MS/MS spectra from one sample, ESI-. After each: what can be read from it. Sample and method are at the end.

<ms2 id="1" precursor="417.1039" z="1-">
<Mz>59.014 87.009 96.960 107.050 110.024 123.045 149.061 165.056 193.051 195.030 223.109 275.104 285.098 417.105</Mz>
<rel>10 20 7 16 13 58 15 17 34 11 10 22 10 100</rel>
<ion>"C2H3O2-" "C3H3O3-" "" "C7H7O-" "" "C7H7O2-" "C9H9O2-" "C9H9O3-" "C10H9O4-" "C9H7O5-" "" "" "C13H17O7-" "precursor"</ion>
</ms2>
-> Ion C17H21O12-, likely [M-H]- of C17H22O12; structure open. (p = 0.95). Energy setting: 27.5.
Candidates for C17H22O12 [M-H]-, with the chance of each: O=C(O)CC(O)(Cc1ccc(OC2OC(CO)C(O)C(O)C2O)c(O)c1)C(=O)O (in silico) (0.11); not listed (0.89)

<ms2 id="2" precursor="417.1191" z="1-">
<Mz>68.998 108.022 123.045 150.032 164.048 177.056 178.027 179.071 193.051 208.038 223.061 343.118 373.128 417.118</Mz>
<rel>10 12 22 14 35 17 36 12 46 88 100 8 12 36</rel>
<ion>"C3HO2-" "C6H4O2-•" "C7H7O2-" "C8H6O3-•" "C9H8O3-•" "C10H9O3-" "C9H6O4-•" "C10H11O3-" "C10H9O4-" "C10H8O5-•" "C11H11O5-" "" "" "precursor"</ion>
</ms2>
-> Ion formula C21H21O9-; adduct and structure open. (p = 1.00). Energy setting: 27.5.

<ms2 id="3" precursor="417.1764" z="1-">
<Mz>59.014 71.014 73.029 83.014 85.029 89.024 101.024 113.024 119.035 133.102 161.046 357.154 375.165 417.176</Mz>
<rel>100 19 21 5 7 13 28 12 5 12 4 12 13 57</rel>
<ion>"C2H3O2-" "C3H3O2-" "C3H5O2-" "C4H3O2-" "C4H5O2-" "C3H5O3-" "C4H5O3-" "C5H5O3-" "C4H7O4-" "C10H13-" "C6H9O5-" "" "" "precursor"</ion>
</ms2>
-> Ion formula C19H29O10-; adduct and structure open. (p = 1.00). Energy setting: 27.5.

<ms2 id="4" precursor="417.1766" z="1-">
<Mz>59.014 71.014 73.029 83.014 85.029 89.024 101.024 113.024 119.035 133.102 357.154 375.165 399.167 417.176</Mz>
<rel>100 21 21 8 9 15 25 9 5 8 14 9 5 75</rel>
<ion>"C2H3O2-" "C3H3O2-" "C3H5O2-" "C4H3O2-" "C4H5O2-" "C3H5O3-" "C4H5O3-" "C5H5O3-" "C4H7O4-" "" "" "" "" "precursor"</ion>
</ms2>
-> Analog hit: a known compound | CC(C=CC1(O)C2(C)COC1(C)CC(OC1OC(CO)C(O)C(O)C1O)C2)=CC(=O)O | [M-H]- | delta -26.0157 | -C2H2. That gives C19H30O10 ([M-H]-). Most simply C2H2 fewer, position undetermined. Treat the relationship as a lead only. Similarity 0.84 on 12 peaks. Energy setting: 27.5.

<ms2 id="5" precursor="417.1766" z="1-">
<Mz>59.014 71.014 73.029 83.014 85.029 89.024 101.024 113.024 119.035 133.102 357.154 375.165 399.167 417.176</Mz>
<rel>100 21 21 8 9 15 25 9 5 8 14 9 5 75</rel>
<ion>"C2H3O2-" "C3H3O2-" "C3H5O2-" "C4H3O2-" "C4H5O2-" "C3H5O3-" "C4H5O3-" "C5H5O3-" "C4H7O4-" "" "" "" "" "precursor"</ion>
</ms2>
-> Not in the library, but it fragments like a known compound (CC(C=CC1(O)C2(C)COC1(C)CC(OC1OC(CO)C(O)C(O)C1O)C2)=CC(=O)O) offset by -26.0157 = -C2H2. Formula C19H30O10, [M-H]-. Reads as C2H2 fewer. The scaffold is a hypothesis. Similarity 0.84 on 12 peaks. Energy setting: 27.5.

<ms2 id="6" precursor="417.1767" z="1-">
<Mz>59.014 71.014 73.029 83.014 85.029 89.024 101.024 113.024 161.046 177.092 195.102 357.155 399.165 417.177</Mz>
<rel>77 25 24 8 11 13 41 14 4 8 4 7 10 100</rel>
<ion>"C2H3O2-" "C3H3O2-" "C3H5O2-" "C4H3O2-" "C4H5O2-" "C3H5O3-" "C4H5O3-" "C5H5O3-" "C6H9O5-" "C11H13O2-" "C11H15O3-" "" "" "precursor"</ion>
</ms2>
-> Ion formula C19H29O10-; adduct and structure open. (p = 1.00). Energy setting: 27.5.

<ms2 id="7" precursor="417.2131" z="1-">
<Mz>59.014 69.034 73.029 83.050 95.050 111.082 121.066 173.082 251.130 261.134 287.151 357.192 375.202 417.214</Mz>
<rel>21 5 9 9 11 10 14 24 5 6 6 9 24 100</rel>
<ion>"C2H3O2-" "C4H5O-" "C3H5O2-" "C5H7O-" "C6H7O-" "C7H11O-" "C8H9O-" "C8H13O4-" "C14H19O4-" "C12H21O6-" "C14H23O6-" "C18H29O7-" "C18H31O8-" "precursor"</ion>
</ms2>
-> Ion formula C20H33O9-; adduct and structure open. (p = 0.98). Energy setting: 27.5.

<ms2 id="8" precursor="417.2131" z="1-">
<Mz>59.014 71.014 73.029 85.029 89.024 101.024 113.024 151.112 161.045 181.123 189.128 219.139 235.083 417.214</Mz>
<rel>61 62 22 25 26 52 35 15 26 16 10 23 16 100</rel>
<ion>"C2H3O2-" "C3H3O2-" "C3H5O2-" "C4H5O2-" "C3H5O3-" "C4H5O3-" "C5H5O3-" "C10H15O-" "C6H9O5-" "C11H17O2-" "C13H17O-" "C14H19O2-" "C9H15O7-" "precursor"</ion>
</ms2>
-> Ion formula C20H33O9-; adduct and structure open. (p = 1.00). Energy setting: 27.5.

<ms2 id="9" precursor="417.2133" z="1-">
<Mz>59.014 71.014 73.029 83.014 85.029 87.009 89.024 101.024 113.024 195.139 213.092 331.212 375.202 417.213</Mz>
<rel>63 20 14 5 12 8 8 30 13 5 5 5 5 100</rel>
<ion>"C2H3O2-" "C3H3O2-" "C3H5O2-" "C4H3O2-" "C4H5O2-" "C3H3O3-" "C3H5O3-" "C4H5O3-" "C5H5O3-" "" "" "" "" "precursor"</ion>
</ms2>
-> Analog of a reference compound (CC(O)C=CC1C(C)C(OC2OC(CO)C(O)C(O)C2O)C(O)CC1(C)C); mass difference +27.9949, +CO. Ion C20H33O9-, neutral C20H34O9. The link is tentative. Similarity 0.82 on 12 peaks. Energy setting: 27.5.

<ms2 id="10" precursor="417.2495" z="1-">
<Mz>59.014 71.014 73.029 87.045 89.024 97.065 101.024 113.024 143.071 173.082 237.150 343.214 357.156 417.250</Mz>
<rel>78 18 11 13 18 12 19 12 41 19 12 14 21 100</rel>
<ion>"C2H3O2-" "C3H3O2-" "C3H5O2-" "C4H7O2-" "C3H5O3-" "C6H9O-" "C4H5O3-" "C5H5O3-" "C7H11O3-" "C8H13O4-" "C14H21O3-" "C18H31O6-" "" "precursor"</ion>
</ms2>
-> Best ion formula, uncertain: C21H37O8-. (p = 0.71). Energy setting: 27.5.

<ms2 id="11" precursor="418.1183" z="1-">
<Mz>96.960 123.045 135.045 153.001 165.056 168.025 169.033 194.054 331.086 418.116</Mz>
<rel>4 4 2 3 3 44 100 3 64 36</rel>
<ion>"" "C7H7O2-" "" "" "" "C8H8O2S-•" "C8H9O2S-" "" "C14H19O7S-" "precursor"</ion>
</ms2>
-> Level 4: C17H25NO9S | [M-H]-. Energy setting: 27.5.

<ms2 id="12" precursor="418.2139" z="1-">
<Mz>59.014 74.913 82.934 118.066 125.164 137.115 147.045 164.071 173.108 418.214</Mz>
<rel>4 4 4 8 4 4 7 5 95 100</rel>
<ion>"C2H3O2-" "" "" "C8H8N-" "" "" "C9H7O2-" "" "C11H13N2-" "precursor"</ion>
</ms2>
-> Ion C25H28N3O3-, likely [M-H]- of C25H29N3O3; structure open. (p = 0.95). Energy setting: 27.5.
Candidates for C25H29N3O3 [M-H]-, with the chance of each: CC(C)N(CCCCOCC(=O)O)c1cnc(-c2ccccc2)c(-c2ccccc2)n1 (0.10); not listed (0.90)

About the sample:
Study organism: Selaginella moellendorffii
MS platform: Q Exactive
Title: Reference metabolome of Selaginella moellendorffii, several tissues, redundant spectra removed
